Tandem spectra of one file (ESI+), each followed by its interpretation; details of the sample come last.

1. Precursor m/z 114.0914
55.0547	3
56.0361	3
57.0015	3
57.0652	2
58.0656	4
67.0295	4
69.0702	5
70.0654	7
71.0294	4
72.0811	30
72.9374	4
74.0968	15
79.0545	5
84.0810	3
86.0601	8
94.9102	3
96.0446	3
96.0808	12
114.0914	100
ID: The ion is C6H12NO+. Eluted at 5.7 min.
Fragment ions: 55.0547: C4H7+ (loss of C2H5NO) | 58.0656: C3H8N+ (loss of C3H4O) | 69.0702: C5H9+ (loss of CH3NO) | 70.0654: C4H8N+ (loss of C2H4O) | 72.0811: C4H10N+ (loss of C2H2O) | 79.0545: C6H7+ (loss of H2O + NH3) | 84.0810: C5H10N+ (loss of CH2O) | 86.0601: C4H8NO+ (loss of C2H4) | 96.0808: C6H10N+ (loss of H2O) | 114.0914: precursor

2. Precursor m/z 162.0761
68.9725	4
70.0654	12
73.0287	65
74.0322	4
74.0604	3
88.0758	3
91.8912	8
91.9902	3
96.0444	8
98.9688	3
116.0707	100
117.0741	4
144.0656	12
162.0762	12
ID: The ion is C6H12NO4+. Likely class: Carboxylic acids and derivatives. Eluted at 6.1 min.
Fragment ions: 70.0654: C4H8N+ (loss of C2H4O4) | 73.0287: C3H5O2+ (loss of C3H7NO2) | 96.0444: C5H6NO+ (loss of CH6O3) | 116.0707: C5H10NO2+ (loss of CH2O2) | 144.0656: C6H10NO3+ (loss of H2O) | 162.0762: precursor

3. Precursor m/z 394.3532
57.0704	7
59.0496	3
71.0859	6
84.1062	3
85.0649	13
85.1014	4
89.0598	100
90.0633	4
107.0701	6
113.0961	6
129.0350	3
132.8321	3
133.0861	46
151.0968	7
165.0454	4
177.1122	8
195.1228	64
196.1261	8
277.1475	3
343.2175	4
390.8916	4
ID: Ion C21H48NO5+, likely [M+NH4]+ of C21H44O5; structure open. Eluted at 6.1 min.
Structure candidates for C21H44O5 [M+NH4]+, most likely first: 0.13 2-[2-[2-(2-tridecoxyethoxy)ethoxy]ethoxy]ethanol, CCCCCCCCCCCCCOCCOCCOCCOCCO | 0.06 2-[2-[2-(2-tridecan-7-yloxyethoxy)ethoxy]ethoxy]ethanol, CCCCCCC(CCCCCC)OCCOCCOCCOCCO | 0.04 CCCCCCCCCCCC(C)OCCOCCOCCOCCO (in silico) | 0.77 other
Fragment ions: 57.0704: C4H9+ | 71.0859: C5H11+ | 85.0649: C5H9O+ | 107.0701: C4H11O3+ | 113.0961: C7H13O+ | 151.0968: C6H15O4+ | 195.1228: C8H19O5+

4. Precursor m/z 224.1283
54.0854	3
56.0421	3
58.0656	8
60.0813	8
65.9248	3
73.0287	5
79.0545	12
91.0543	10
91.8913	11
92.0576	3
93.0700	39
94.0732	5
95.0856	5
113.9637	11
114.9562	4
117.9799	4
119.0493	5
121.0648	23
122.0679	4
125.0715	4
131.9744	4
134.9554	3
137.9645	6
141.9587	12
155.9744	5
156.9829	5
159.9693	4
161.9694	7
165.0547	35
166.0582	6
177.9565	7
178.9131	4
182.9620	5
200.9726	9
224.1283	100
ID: The ion is C12H18NO3+. Eluted at 5.6 min.
Fragment ions: 58.0656: C3H8N+ | 60.0813: C3H10N+ | 73.0287: C3H5O2+ | 79.0545: C6H7+ | 91.0543: C7H7+ | 93.0700: C7H9+ | 95.0856: C7H11+ | 119.0493: C8H7O+ | 121.0648: C8H9O+ | 165.0547: C9H9O3+ (loss of C3H9N) | 224.1283: precursor

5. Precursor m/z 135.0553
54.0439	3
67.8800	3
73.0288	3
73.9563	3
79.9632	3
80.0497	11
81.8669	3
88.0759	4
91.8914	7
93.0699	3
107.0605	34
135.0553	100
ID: The ion is C7H7N2O+. Eluted at 5.8 min.
Fragment ions: 80.0497: C5H6N+ (loss of C2HNO) | 107.0605: C6H7N2+ (loss of CO) | 135.0553: precursor

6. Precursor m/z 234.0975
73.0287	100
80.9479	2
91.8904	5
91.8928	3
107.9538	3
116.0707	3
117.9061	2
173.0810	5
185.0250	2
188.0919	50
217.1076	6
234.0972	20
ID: Ion C9H16NO6+, likely [M+H]+ of C9H15NO6; structure open. Eluted at 6.0 min.
Structure candidates for C9H15NO6 [M+H]+, most likely first: 0.46 2-[bis(2-formyloxyethyl)amino]ethyl formate, O=COCCN(CCOC=O)CCOC=O | 0.04 3-[bis(2-formyloxyethyl)amino]propanoic acid, O=COCCN(CCOC=O)CCC(=O)O | 0.50 other
Fragment ions: 73.0287: C3H5O2+ | 173.0810: C8H13O4+ (loss of CH3NO2) | 188.0919: C8H14NO4+ (loss of CH2O2) | 234.0972: precursor

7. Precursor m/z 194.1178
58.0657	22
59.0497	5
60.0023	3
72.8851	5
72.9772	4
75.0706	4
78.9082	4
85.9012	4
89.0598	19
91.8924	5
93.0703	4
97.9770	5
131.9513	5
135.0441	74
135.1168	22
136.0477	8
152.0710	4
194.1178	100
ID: The ion is C11H16NO2+. Eluted at 6.2 min.
Structure candidates, most likely first: 0.22 (3-carboxyphenyl)methyl-trimethylazanium, C[N+](C)(C)Cc1cccc(C(=O)O)c1 as [M]+ | 0.17 (4-carboxyphenyl)methyl-trimethylazanium, C[N+](C)(C)Cc1ccc(C(=O)O)cc1 as [M]+ | 0.11 1,3-Benzodioxolylbutanamine, CCC(N)Cc1ccc2c(c1)OCO2 as [M+H]+ | 0.03 C[N+](C)(C)CC(=O)c1ccc(O)cc1 as [M]+ (in silico) | 0.47 other
Fragment ions: 58.0657: C3H8N+ | 59.0497: C3H7O+ | 93.0703: C7H9+ | 135.0441: C8H7O2+ (loss of C3H9N) | 135.1168: C10H15+ (loss of CHNO2) | 152.0710: C8H10NO2+ (loss of C3H6) | 194.1178: precursor

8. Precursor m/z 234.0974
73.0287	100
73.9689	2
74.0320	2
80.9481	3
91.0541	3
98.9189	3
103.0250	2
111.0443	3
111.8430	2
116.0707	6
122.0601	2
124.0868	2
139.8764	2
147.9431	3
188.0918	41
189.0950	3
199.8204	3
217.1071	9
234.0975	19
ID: The ion is C9H16NO6+. Eluted at 5.6 min.
Structure candidates for C9H15NO6 [M+H]+, most likely first: 0.42 2-[bis(2-formyloxyethyl)amino]ethyl formate, O=COCCN(CCOC=O)CCOC=O | 0.05 3-[bis(2-formyloxyethyl)amino]propanoic acid, O=COCCN(CCOC=O)CCC(=O)O | 0.04 3-[bis(2-carboxyethyl)amino]propanoic acid, O=C(O)CCN(CCC(=O)O)CCC(=O)O | 0.49 other
Fragment ions: 73.0287: C3H5O2+ | 116.0707: C5H10NO2+ | 188.0918: C8H14NO4+ (loss of CH2O2) | 234.0975: precursor

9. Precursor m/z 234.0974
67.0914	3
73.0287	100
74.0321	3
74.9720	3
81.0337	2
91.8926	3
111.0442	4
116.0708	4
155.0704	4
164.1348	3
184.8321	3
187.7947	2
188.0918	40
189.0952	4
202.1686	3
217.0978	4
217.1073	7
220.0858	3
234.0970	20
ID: The ion is C9H16NO6+. Eluted at 5.8 min.
Structure candidates for C9H15NO6 [M+H]+, most likely first: 0.42 2-[bis(2-formyloxyethyl)amino]ethyl formate, O=COCCN(CCOC=O)CCOC=O | 0.05 3-[bis(2-formyloxyethyl)amino]propanoic acid, O=COCCN(CCOC=O)CCC(=O)O | 0.04 3-[bis(2-carboxyethyl)amino]propanoic acid, O=C(O)CCN(CCC(=O)O)CCC(=O)O | 0.49 other
Fragment ions: 73.0287: C3H5O2+ | 111.0442: C6H7O2+ | 116.0708: C5H10NO2+ | 188.0918: C8H14NO4+ (loss of CH2O2) | 234.0970: precursor

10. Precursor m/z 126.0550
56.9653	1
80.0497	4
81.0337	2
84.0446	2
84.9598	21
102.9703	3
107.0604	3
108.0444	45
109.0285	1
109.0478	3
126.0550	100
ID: Ion C6H8NO2+, likely [M+H]+ of C6H7NO2; structure open. Likely class: Phenols. Eluted at 6.1 min.
Structure candidates for C6H7NO2 [M+H]+, most likely first: 0.11 4-aminobenzene-1,3-diol, Nc1ccc(O)cc1O | 0.11 4-Aminocatechol, Nc1ccc(O)c(O)c1 | 0.07 3-aminobenzene-1,2-diol, Nc1cccc(O)c1O | 0.05 2-aminobenzene-1,3-diol, Nc1c(O)cccc1O | 0.04 aminohydroquinone, Nc1cc(O)ccc1O | 0.62 other
Fragment ions: 80.0497: C5H6N+ (loss of CH2O2) | 84.0446: C4H6NO+ (loss of C2H2O) | 108.0444: C6H6NO+ (loss of H2O) | 126.0550: precursor

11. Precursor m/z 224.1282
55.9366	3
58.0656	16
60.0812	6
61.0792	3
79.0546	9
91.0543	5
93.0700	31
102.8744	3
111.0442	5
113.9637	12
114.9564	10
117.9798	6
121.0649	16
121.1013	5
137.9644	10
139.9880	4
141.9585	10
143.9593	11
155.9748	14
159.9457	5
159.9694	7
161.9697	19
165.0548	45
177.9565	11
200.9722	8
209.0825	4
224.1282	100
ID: The ion is C12H18NO3+. Eluted at 6.0 min.
Fragment ions: 58.0656: C3H8N+ | 60.0812: C3H10N+ | 79.0546: C6H7+ | 91.0543: C7H7+ | 93.0700: C7H9+ | 111.0442: C6H7O2+ | 121.0649: C8H9O+ | 121.1013: C9H13+ | 165.0548: C9H9O3+ (loss of C3H9N) | 224.1282: precursor

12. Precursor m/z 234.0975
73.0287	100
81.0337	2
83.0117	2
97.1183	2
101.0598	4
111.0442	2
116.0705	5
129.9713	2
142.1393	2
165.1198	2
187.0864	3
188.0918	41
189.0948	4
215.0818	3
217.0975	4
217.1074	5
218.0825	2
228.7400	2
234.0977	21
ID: The ion is C9H16NO6+. Eluted at 6.1 min.
Structure candidates for C9H15NO6 [M+H]+, most likely first: 0.42 2-[bis(2-formyloxyethyl)amino]ethyl formate, O=COCCN(CCOC=O)CCOC=O | 0.05 3-[bis(2-formyloxyethyl)amino]propanoic acid, O=COCCN(CCOC=O)CCC(=O)O | 0.04 3-[bis(2-carboxyethyl)amino]propanoic acid, O=C(O)CCN(CCC(=O)O)CCC(=O)O | 0.49 other
Fragment ions: 73.0287: C3H5O2+ | 116.0705: C5H10NO2+ | 188.0918: C8H14NO4+ (loss of CH2O2) | 234.0977: precursor

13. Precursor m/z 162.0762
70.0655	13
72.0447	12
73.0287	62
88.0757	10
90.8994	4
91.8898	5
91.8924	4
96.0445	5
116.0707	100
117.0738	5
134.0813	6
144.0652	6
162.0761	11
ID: The ion is C6H12NO4+. Eluted at 5.8 min.
Fragment ions: 70.0655: C4H8N+ (loss of C2H4O4) | 72.0447: C3H6NO+ (loss of C3H6O3) | 73.0287: C3H5O2+ (loss of C3H7NO2) | 88.0757: C4H10NO+ (loss of C2H2O3) | 96.0445: C5H6NO+ (loss of CH6O3) | 116.0707: C5H10NO2+ (loss of CH2O2) | 134.0813: C5H12NO3+ (loss of CO) | 144.0652: C6H10NO3+ (loss of H2O) | 162.0761: precursor

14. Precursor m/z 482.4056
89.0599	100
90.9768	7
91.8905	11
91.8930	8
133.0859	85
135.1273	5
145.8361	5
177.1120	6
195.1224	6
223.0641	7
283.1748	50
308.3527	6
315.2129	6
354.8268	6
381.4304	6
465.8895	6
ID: Ion C25H56NO7+, likely [M+NH4]+ of C25H52O7; structure open. Eluted at 6.3 min.
Structure candidates for C25H52O7 [M+NH4]+, most likely first: 0.28 CCCCCCCCCCCCCOCCOCCOCCOCCOCCOCCO | 0.06 CCCCCCCCCCCC(C)OCCOCCOCCOCCOCCOCCO (in silico) | 0.66 other
Fragment ions: 195.1224: C8H19O5+ | 283.1748: C12H27O7+

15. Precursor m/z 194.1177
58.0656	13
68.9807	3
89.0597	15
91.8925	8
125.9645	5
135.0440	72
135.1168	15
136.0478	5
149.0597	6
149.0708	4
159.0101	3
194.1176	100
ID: The ion is C11H16NO2+. Eluted at 5.9 min.
Structure candidates, most likely first: 0.22 (3-carboxyphenyl)methyl-trimethylazanium, C[N+](C)(C)Cc1cccc(C(=O)O)c1 as [M]+ | 0.17 (4-carboxyphenyl)methyl-trimethylazanium, C[N+](C)(C)Cc1ccc(C(=O)O)cc1 as [M]+ | 0.11 1,3-Benzodioxolylbutanamine, CCC(N)Cc1ccc2c(c1)OCO2 as [M+H]+ | 0.03 C[N+](C)(C)CC(=O)c1ccc(O)cc1 as [M]+ (in silico) | 0.47 other
Fragment ions: 58.0656: C3H8N+ | 135.0440: C8H7O2+ (loss of C3H9N) | 135.1168: C10H15+ (loss of CHNO2) | 149.0597: C9H9O2+ (loss of C2H7N) | 194.1176: precursor

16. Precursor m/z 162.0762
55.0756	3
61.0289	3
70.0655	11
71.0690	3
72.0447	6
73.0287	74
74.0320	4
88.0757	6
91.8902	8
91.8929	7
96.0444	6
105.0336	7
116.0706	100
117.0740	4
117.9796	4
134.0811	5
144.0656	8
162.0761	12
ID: The ion is C6H12NO4+. Eluted at 5.9 min.
Fragment ions: 70.0655: C4H8N+ (loss of C2H4O4) | 72.0447: C3H6NO+ (loss of C3H6O3) | 73.0287: C3H5O2+ (loss of C3H7NO2) | 88.0757: C4H10NO+ (loss of C2H2O3) | 96.0444: C5H6NO+ (loss of CH6O3) | 116.0706: C5H10NO2+ (loss of CH2O2) | 134.0811: C5H12NO3+ (loss of CO) | 144.0656: C6H10NO3+ (loss of H2O) | 162.0761: precursor

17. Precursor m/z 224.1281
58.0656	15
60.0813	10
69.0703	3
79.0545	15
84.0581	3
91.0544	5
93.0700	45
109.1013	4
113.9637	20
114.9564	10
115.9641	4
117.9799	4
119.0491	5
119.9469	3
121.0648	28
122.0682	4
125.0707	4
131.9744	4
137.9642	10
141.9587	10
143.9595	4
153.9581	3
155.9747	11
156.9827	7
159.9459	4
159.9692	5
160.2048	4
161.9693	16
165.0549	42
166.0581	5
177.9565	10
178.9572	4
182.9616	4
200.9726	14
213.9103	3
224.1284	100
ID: The ion is C12H18NO3+. Eluted at 5.8 min.
Fragment ions: 58.0656: C3H8N+ | 60.0813: C3H10N+ | 69.0703: C5H9+ | 79.0545: C6H7+ | 91.0544: C7H7+ | 93.0700: C7H9+ | 109.1013: C8H13+ | 119.0491: C8H7O+ | 121.0648: C8H9O+ | 165.0549: C9H9O3+ (loss of C3H9N) | 224.1284: precursor

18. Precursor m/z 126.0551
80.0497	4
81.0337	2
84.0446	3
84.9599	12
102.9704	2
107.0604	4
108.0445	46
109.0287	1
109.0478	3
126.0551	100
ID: Ion C6H8NO2+, likely [M+H]+ of C6H7NO2; structure open. Eluted at 6.2 min.
Structure candidates for C6H7NO2 [M+H]+, most likely first: 0.11 4-aminobenzene-1,3-diol, Nc1ccc(O)cc1O | 0.11 4-Aminocatechol, Nc1ccc(O)c(O)c1 | 0.07 3-aminobenzene-1,2-diol, Nc1cccc(O)c1O | 0.05 2-aminobenzene-1,3-diol, Nc1c(O)cccc1O | 0.04 aminohydroquinone, Nc1cc(O)ccc1O | 0.62 other
Fragment ions: 80.0497: C5H6N+ (loss of CH2O2) | 81.0337: C5H5O+ (loss of CH3NO) | 84.0446: C4H6NO+ (loss of C2H2O) | 108.0445: C6H6NO+ (loss of H2O) | 126.0551: precursor

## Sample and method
MS platform: Q Exactive
Sample metadata: run type: blank; method: solvent blank
Tags: Human milk, Breastmilk
